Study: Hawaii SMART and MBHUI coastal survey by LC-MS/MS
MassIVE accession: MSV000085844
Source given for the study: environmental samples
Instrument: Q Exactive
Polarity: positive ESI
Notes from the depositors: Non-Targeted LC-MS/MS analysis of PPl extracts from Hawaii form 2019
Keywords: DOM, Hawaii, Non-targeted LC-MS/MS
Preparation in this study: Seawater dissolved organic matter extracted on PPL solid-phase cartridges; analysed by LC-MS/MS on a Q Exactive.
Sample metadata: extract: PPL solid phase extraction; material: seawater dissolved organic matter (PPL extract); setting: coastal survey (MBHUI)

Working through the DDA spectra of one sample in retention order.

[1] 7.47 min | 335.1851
335.1851	100	C19H27O5+ (precursor)
317.1748	99	C19H25O4+
271.1694	77	C18H23O2+
107.0858	53	C8H11+
299.1644	50	C19H23O3+
133.1013	47	C10H13+
289.1798	46	C18H25O3+
145.1014	45	C11H13+
121.1013	42	C9H13+
93.0703	41	C7H9+
317.1378	40
159.1167	39	C12H15+
109.1017	38	C8H13+
257.1544	38	C17H21O2+
171.1169	37	C13H15+
95.0861	36	C7H11+
173.0958	36	C12H13O+
243.1379	36	C16H19O2+
271.1334	35	C17H19O3+
81.0704	35	C6H9+
119.0857	32	C9H11+
105.0702	31	C8H9+
-> Composition C19H27O5+; not identified further. Estimated probability 1.00.

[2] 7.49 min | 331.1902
331.1908	100	C20H27O4+ (precursor)
313.1801	62	C20H25O3+
313.1439	40
285.1486	39	C18H21O3+
285.1849	35	C19H25O2+
157.1014	34	C12H13+
119.0857	33	C9H11+
267.1739	31
271.1329	26	C17H19O3+
171.1167	26	C13H15+
239.1433	26	C17H19O+
107.0860	25	C8H11+
197.1334	25	C15H17+
183.1170	23	C14H15+
159.1170	23	C12H15+
211.1127	23	C15H15O+
229.1212	22
169.1007	22	C13H13+
133.1014	22	C10H13+
81.0706	22	C6H9+
295.1691	22
267.1391	21	C18H19O2+
-> Composition C20H27O4+; not identified further. Estimated probability 1.00.

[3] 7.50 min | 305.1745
305.1752	100	C18H25O4+ (precursor)
287.1643	62	C18H23O3+
259.1689	31
241.1595	28	C17H21O+
245.1541	26	C16H21O2+
157.1010	26	C12H13+
145.1013	25	C11H13+
171.1168	25	C13H15+
269.1537	24	C18H21O2+
159.1169	24	C12H15+
161.0961	23	C11H13O+
107.0857	22	C8H11+
119.0858	22	C9H11+
259.1327	22
105.0703	22	C8H9+
199.1482	21	C15H19+
185.1321	21	C14H17+
287.1284	20
135.0806	20	C9H11O+
133.1013	19	C10H13+
93.0705	19	C7H9+
199.1122	19	C14H15O+
-> Composition C18H25O4+; not identified further. Estimated probability 1.00.

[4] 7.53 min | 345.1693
155.0703	100	C8H11O3+
173.0809	70	C8H13O4+
217.1067	38	C10H17O5+
111.0444	22	C6H7O2+
83.0497	14	C5H7O+
327.1586	9
127.0756	8	C7H11O2+
129.0549	8	C6H9O3+
101.0602	7	C5H9O2+
299.1643	6	C19H23O3+
281.1531	6
239.1425	5
119.0858	5	C9H11+
81.0706	5	C6H9+
253.1587	4	C18H21O+
93.0702	4	C7H9+
157.1012	4	C12H13+
-> Composition C20H25O5+; not identified further. Estimated probability 1.00.

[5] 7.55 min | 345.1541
155.0703	100	C8H11O3+
173.0810	63	C8H13O4+
345.1567	57	C16H25O8+ (precursor)
217.1067	29	C10H17O5+
111.0444	21	C6H7O2+
83.0498	12	C5H7O+
327.1581	11
129.0546	10	C6H9O3+
299.1635	8
127.0755	6	C7H11O2+
101.0602	6	C5H9O2+
281.1531	5
105.0702	4	C8H9+
-> Composition C16H25O8+; not identified further. Estimated probability 0.95.

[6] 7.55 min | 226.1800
226.1800	100	C13H24NO2+ (precursor)
180.1747	88	C12H22N+
163.1481	42	C12H19+
81.0705	37	C6H9+
95.0860	31	C7H11+
83.0861	30	C6H11+
150.0631	27
107.0859	27	C8H11+
121.1014	23	C9H13+
97.1016	21	C7H13+
208.1695	16	C13H22NO+
93.0704	15	C7H9+
173.1326	14	C13H17+
181.1586	13	C12H21O+
198.1853	10	C12H24NO+
97.0652	10	C6H9O+
124.1122	10	C8H14N+
79.0549	9	C6H7+
111.0807	9	C7H11O+
106.0372	9
149.0597	9
131.0857	8	C10H11+
-> Composition C13H24NO2+; not identified further. Estimated probability 1.00.
Possible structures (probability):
  13-amino-13-oxotridecanoic acid, NC(=O)CCCCCCCCCCCC(=O)O as [M+H-H2O]+ (in silico) (9%)
  azacyclotetradecane-2,14-dione, O=C1CCCCCCCCCCCC(=O)N1 as [M+H]+ (3%)
  12-(methylamino)-12-oxododecanoic acid, CNC(=O)CCCCCCCCCCC(=O)O as [M+H-H2O]+ (3%)
  other (85%)

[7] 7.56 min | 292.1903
199.1328	100	C11H19O3+
292.1907	94	C17H26NO3+ (precursor)
81.0705	73	C6H9+
107.0859	31	C8H11+
109.0652	28	C7H9O+
184.1334	19	C10H18NO2+
79.0549	14	C6H7+
109.1015	13	C8H13+
153.0909	9	C9H13O2+
152.1072	8	C9H14NO+
135.0802	7	C9H11O+
124.1124	6	C8H14N+
95.0859	5	C7H11+
215.1832	5
132.0808	5	C9H10N+
103.0755	4	C5H11O2+
93.0703	4	C7H9+
-> Composition C17H26NO3+; not identified further. Estimated probability 0.97.

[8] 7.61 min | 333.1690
333.1690	100	C19H25O5+ (precursor)
315.1594	68	C19H23O4+
269.1543	41	C18H21O2+
287.1647	37	C18H23O3+
315.1964	32
107.0861	30	C8H11+
157.1013	30	C12H13+
171.1171	29	C13H15+
95.0861	29	C7H11+
145.1009	29	C11H13+
227.1429	29	C16H19O+
297.1856	28
159.1167	28	C12H15+
119.0855	28	C9H11+
185.1320	26
213.1279	26	C15H17O+
255.1382	26	C17H19O2+
135.0804	25	C9H11O+
121.1013	24	C9H13+
248.0735	24
133.1012	24	C10H13+
297.1490	23	C19H21O3+
-> Composition C19H25O5+; not identified further. Estimated probability 1.00.

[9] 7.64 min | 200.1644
95.0860	100	C7H11+
81.0704	99	C6H9+
147.1168	49	C11H15+
85.0653	44	C5H9O+
165.1273	30	C11H17O+
119.0858	15	C9H11+
105.0702	13	C8H9+
183.1381	13	C11H19O2+
123.1170	13	C9H15+
91.0547	12	C7H7+
121.1012	12	C9H13+
97.0652	10	C6H9O+
137.1324	8	C10H17+
99.0809	8	C6H11O+
79.0548	8	C6H7+
200.1652	7	C11H22NO2+ (precursor)
83.0861	6	C6H11+
107.0857	5	C8H11+
93.0704	5	C7H9+
109.0647	4	C7H9O+
-> Composition C11H22NO2+; not identified further. Estimated probability 0.96.

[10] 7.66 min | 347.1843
347.1851	100	C20H27O5+ (precursor)
329.1750	62	C20H25O4+
301.1801	40	C19H25O3+
283.1698	33	C19H23O2+
329.1376	30
157.1011	30	C12H13+
107.0859	27	C8H11+
93.0704	23	C7H9+
161.0957	23	C11H13O+
105.0707	23	C8H9+
311.1641	22
145.1007	22	C11H13+
269.1540	22	C18H21O2+
159.1172	21	C12H15+
283.1334	20	C18H19O3+
187.1122	20	C13H15O+
255.1383	20	C17H19O2+
287.1642	19	C18H23O3+
133.1014	19	C10H13+
183.1173	18	C14H15+
131.0856	18	C10H11+
255.1758	18	C18H23O+
-> Composition C20H27O5+; not identified further. Estimated probability 1.00.

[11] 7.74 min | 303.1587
303.1594	100	C18H23O4+ (precursor)
285.1490	49	C18H21O3+
257.1538	38	C17H21O2+
243.1374	27
81.0705	27	C6H9+
111.0445	26	C6H7O2+
171.1166	24	C13H15+
159.1170	24	C12H15+
157.1014	24	C12H13+
285.1850	23
197.1325	23	C15H17+
129.0548	23	C6H9O3+
121.1014	23	C9H13+
139.1120	23	C9H15O+
93.0706	21	C7H9+
183.1169	21	C14H15+
101.0600	20	C5H9O2+
95.0861	19	C7H11+
107.0862	19	C8H11+
145.1013	18	C11H13+
131.0858	18	C10H11+
225.1275	18	C16H17O+
-> Composition C18H23O4+; not identified further. Estimated probability 0.99.

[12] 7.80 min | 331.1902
331.1905	100	C20H27O4+ (precursor)
313.1805	66	C20H25O3+
313.1436	38
285.1851	36	C19H25O2+
95.0860	34	C7H11+
107.0858	30	C8H11+
145.1012	29	C11H13+
133.1010	28	C10H13+
295.1697	28	C20H23O2+
171.1170	27	C13H15+
285.1496	27	C18H21O3+
197.1324	27	C15H17+
267.1743	26	C19H23O+
119.0857	26	C9H11+
225.1275	25	C16H17O+
159.1171	24	C12H15+
131.0860	22	C10H11+
157.1013	22	C12H13+
295.1332	21
183.1171	21	C14H15+
135.0805	21	C9H11O+
81.0705	20	C6H9+
-> Composition C20H27O4+; not identified further. Estimated probability 1.00.

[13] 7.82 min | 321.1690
321.1687	100	C18H25O5+ (precursor)
303.1593	55	C18H23O4+
83.0861	52	C6H11+
257.1543	47	C17H21O2+
91.0547	39	C7H7+
303.1956	38
275.1648	36	C17H23O3+
285.1490	36	C18H21O3+
107.0857	34	C8H11+
121.1015	32	C9H13+
159.1171	31	C12H15+
95.0858	30	C7H11+
145.1012	29	C11H13+
119.0859	28	C9H11+
173.0958	28	C12H13O+
285.1848	27
261.1488	27	C16H21O3+
215.1429	25	C15H19O+
93.0704	25	C7H9+
109.1016	24	C8H13+
201.1271	24	C14H17O+
133.1015	24	C10H13+
-> Likely formula C18H24O5 ([M+H]+, ion C18H25O5+). Estimated probability 0.89.

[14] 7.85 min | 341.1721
89.0603	100
132.0444	59
145.1224	37	C8H17O2+
139.0155	32
341.1746	31	C19H26NaO4+ (precursor)
95.0859	10	C7H11+
107.0861	10	C8H11+
225.1037	10
106.0655	9
81.0705	9	C6H9+
109.1015	8	C8H13+
295.1686	8	C18H24NaO2+
243.0992	8	C13H16NaO3+
197.0578	8	C11H10NaO2+
109.0651	7	C7H9O+
269.0922	7
154.1231	7
93.0704	7	C7H9+
305.1731	7
98.9846	7
119.0858	7	C9H11+
133.1012	7	C10H13+
-> Composition C19H26NaO4+; not identified further. Another ion of the same compound would help confirm this. Estimated probability 0.97.

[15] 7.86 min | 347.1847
347.1844	100	C20H27O5+ (precursor)
329.1752	53	C20H25O4+
301.1796	33
283.1692	31	C19H23O2+
107.0859	24	C8H11+
311.1638	24
119.0861	23	C9H11+
145.1011	22	C11H13+
133.1013	21	C10H13+
157.1016	20	C12H13+
171.1170	20	C13H15+
135.0807	19	C9H11O+
329.1376	19
255.1742	18	C18H23O+
269.1537	18	C18H21O2+
109.1016	18	C8H13+
95.0861	17	C7H11+
197.1327	16	C15H17+
121.0651	15	C8H9O+
159.1171	15	C12H15+
121.1013	15	C9H13+
241.1588	15	C17H21O+
-> Composition C20H27O5+; not identified further. Estimated probability 1.00.

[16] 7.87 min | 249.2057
117.0913	100	C6H13O2+
115.1120	99	C7H15O+
173.1537	79	C10H21O2+
231.1377	43
203.1432	33
107.0858	27	C8H11+
119.0858	25	C9H11+
189.1272	22
133.1015	19	C10H13+
149.0599	18
93.0704	18	C7H9+
97.1017	17	C7H13+
121.1014	16	C9H13+
161.0962	16
145.1012	16
189.0910	16
105.0704	15	C8H9+
161.1321	15	C12H17+
213.1274	14
185.1327	14
147.1170	14	C11H15+
175.1122	13
-> Likely formula C13H28O4 ([M+H]+, ion C13H29O4+). Estimated probability 0.97.

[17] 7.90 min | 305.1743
305.1747	100	C18H25O4+ (precursor)
287.1645	56	C18H23O3+
259.1694	30	C17H23O2+
119.0859	27	C9H11+
157.1012	24	C12H13+
159.1167	23	C12H15+
171.1169	23	C13H15+
185.1329	22	C14H17+
245.1531	22
145.1012	22	C11H13+
245.1172	21	C15H17O3+
81.0705	20	C6H9+
241.1580	20
161.0965	19	C11H13O+
131.0855	19	C10H11+
107.0860	19	C8H11+
133.1016	19	C10H13+
259.1343	19	C16H19O3+
121.1014	18	C9H13+
269.1545	18	C18H21O2+
199.1480	16	C15H19+
135.0813	16	C9H11O+
-> Composition C18H25O4+; not identified further. Estimated probability 1.00.

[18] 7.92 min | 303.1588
303.1589	100	C18H23O4+ (precursor)
285.1487	45	C18H21O3+
257.1537	40	C17H21O2+
285.1852	32
243.1380	30	C16H19O2+
95.0860	24	C7H11+
119.0859	24	C9H11+
157.1014	24	C12H13+
107.0858	24	C8H11+
171.1167	22	C13H15+
225.1271	22	C16H17O+
159.1169	21	C12H15+
197.1326	20	C15H17+
183.1161	20
105.0702	19	C8H9+
133.1014	19	C10H13+
145.1008	19	C11H13+
201.1275	19	C14H17O+
173.0961	19	C12H13O+
81.0705	19	C6H9+
267.1392	18	C18H19O2+
161.0965	17	C11H13O+
-> Composition C18H23O4+; not identified further. Estimated probability 1.00.

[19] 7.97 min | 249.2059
115.1120	100	C7H15O+
117.0912	79	C6H13O2+
173.1536	78	C10H21O2+
231.1377	50
203.1434	38
231.1735	30
119.0857	30	C9H11+
133.1014	27	C10H13+
189.1273	25
107.0858	24	C8H11+
97.1018	22	C7H13+
121.1014	22	C9H13+
161.1325	21	C12H17+
147.1170	20	C11H15+
189.0908	20
185.1321	20
105.0702	19	C8H9+
145.1012	19
171.1167	18
95.0859	18	C7H11+
93.0703	18	C7H9+
161.0964	18
-> Likely formula C13H28O4 ([M+H]+, ion C13H29O4+). Likely class: Organooxygen compounds. Estimated probability 0.96.

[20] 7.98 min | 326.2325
273.1848	100	C18H25O2+
291.1956	82	C18H27O3+
154.1225	81	C9H16NO+
121.1014	49	C9H13+
135.1169	45	C10H15+
172.1333	43	C9H18NO2+
95.0859	39	C7H11+
290.2111	36
263.2001	36
93.0704	36	C7H9+
255.1742	35	C18H23O+
133.1012	33	C10H13+
81.0705	31	C6H9+
202.0976	31
109.1015	29	C8H13+
175.1117	28	C12H15O+
147.1166	26	C11H15+
91.0546	26	C7H7+
119.0858	25	C9H11+
145.1012	25	C11H13+
245.1897	24
131.0855	24	C10H11+
-> Composition C18H32NO4+; not identified further. Estimated probability 1.00.
